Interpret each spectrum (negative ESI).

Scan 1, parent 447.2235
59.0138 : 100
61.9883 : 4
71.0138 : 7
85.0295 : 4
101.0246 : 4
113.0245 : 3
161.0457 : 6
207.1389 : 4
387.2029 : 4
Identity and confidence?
Composition C21H35O10-; not identified further. Class: Prenol lipids. Confidence 1.00. Collision energy 27.5.
Peaks: 59.0138 C2H3O2-; 71.0138 C3H3O2-; 161.0457 C6H9O5-; 207.1389 C13H19O2-; 387.2029 C19H31O8- (loss of C2H4O2)

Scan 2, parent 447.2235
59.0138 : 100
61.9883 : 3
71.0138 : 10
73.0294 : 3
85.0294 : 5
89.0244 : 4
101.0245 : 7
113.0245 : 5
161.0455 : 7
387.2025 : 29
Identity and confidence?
Composition C21H35O10-; not identified further. Class: Prenol lipids. Confidence 1.00. Collision energy 27.5.
Peaks: 59.0138 C2H3O2-; 71.0138 C3H3O2-; 85.0294 C4H5O2-; 89.0244 C3H5O3-; 101.0245 C4H5O3-; 113.0245 C5H5O3-; 161.0455 C6H9O5-; 387.2025 C19H31O8- (loss of C2H4O2)

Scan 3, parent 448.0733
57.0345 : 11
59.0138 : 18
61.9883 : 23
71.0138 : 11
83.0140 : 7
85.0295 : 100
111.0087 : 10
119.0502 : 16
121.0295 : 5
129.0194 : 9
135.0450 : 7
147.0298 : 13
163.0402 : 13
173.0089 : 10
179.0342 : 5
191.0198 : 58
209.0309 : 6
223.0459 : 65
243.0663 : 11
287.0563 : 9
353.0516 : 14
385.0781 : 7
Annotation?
Level 4: C16H18NO14-. Collision energy 27.5.
Peaks: 57.0345 C3H5O-; 59.0138 C2H3O2-; 71.0138 C3H3O2-; 83.0140 C4H3O2-; 85.0295 C4H5O2-; 111.0087 C5H3O3-; 119.0502 C8H7O-; 121.0295 C7H5O2-; 129.0194 C5H5O4-; 135.0450 C8H7O2-; 147.0298 C5H7O5-; 163.0402 C9H7O3-; 173.0089 C6H5O6-; 191.0198 C6H7O7-; 209.0309 C6H9O8-; 223.0459 C7H11O8-; 243.0663 C14H11O4-; 287.0563 C15H11O6-; 353.0516 C15H13O10- (loss of CH5NO4)

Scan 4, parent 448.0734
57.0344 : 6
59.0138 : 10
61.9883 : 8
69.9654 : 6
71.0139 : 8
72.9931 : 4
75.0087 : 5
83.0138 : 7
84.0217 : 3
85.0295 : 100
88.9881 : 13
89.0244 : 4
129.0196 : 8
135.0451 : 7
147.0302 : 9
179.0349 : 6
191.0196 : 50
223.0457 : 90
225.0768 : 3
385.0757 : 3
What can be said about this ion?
Formula only (level 4): C16H19NO14, [M-H]-. Collision energy 27.5.
Peaks: 57.0344 C3H5O-; 59.0138 C2H3O2-; 71.0139 C3H3O2-; 75.0087 C2H3O3-; 83.0138 C4H3O2-; 85.0295 C4H5O2-; 88.9881 C2HO4-; 129.0196 C5H5O4-; 135.0451 C8H7O2-; 147.0302 C5H7O5-; 179.0349 C9H7O4-; 191.0196 C6H7O7-; 223.0457 C7H11O8-

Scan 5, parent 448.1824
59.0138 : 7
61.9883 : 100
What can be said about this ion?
Formula only (level 4): ion C19H30NO11-; adduct uncertain. Collision energy 27.5.
Peaks: 59.0138 C2H3O2-

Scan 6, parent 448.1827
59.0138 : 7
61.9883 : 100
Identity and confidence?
Precursor ion composition C19H30NO11-; no structure assigned. Collision energy 27.5.
Peaks: 59.0138 C2H3O2-

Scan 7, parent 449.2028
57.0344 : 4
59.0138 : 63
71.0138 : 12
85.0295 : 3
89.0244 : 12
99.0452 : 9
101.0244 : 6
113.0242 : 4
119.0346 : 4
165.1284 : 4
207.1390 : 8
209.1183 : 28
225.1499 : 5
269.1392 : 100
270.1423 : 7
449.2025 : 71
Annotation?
Composition C20H33O11-; not identified further. Confidence 1.00. Collision energy 27.5.
Peaks: 59.0138 C2H3O2-; 71.0138 C3H3O2-; 89.0244 C3H5O3-; 99.0452 C5H7O2-; 101.0244 C4H5O3-; 113.0242 C5H5O3-; 165.1284 C11H17O-; 207.1390 C13H19O2-; 209.1183 C12H17O3-; 225.1499 C13H21O3-; 269.1392 C14H21O5-; 449.2025 C20H33O11- precursor

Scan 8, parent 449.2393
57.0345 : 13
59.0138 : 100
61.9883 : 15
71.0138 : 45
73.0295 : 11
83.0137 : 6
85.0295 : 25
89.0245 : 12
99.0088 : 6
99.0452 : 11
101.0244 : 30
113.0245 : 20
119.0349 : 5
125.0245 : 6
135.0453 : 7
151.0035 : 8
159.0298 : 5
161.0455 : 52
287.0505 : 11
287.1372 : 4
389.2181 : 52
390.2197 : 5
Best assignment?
Composition C21H37O10-; not identified further. Confidence 1.00. Collision energy 27.5.
Peaks: 57.0345 C3H5O-; 59.0138 C2H3O2-; 71.0138 C3H3O2-; 73.0295 C3H5O2-; 83.0137 C4H3O2-; 85.0295 C4H5O2-; 89.0245 C3H5O3-; 99.0088 C4H3O3-; 99.0452 C5H7O2-; 101.0244 C4H5O3-; 113.0245 C5H5O3-; 119.0349 C4H7O4-; 125.0245 C6H5O3-; 135.0453 C8H7O2-; 159.0298 C6H7O5-; 161.0455 C6H9O5-; 389.2181 C19H33O8- (loss of C2H4O2)

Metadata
Source given for the study: Begonia cucullata
Mass spectrometer: Q Exactive
Study: Reference metabolome of Begonia cucullata, several tissues, redundant spectra removed
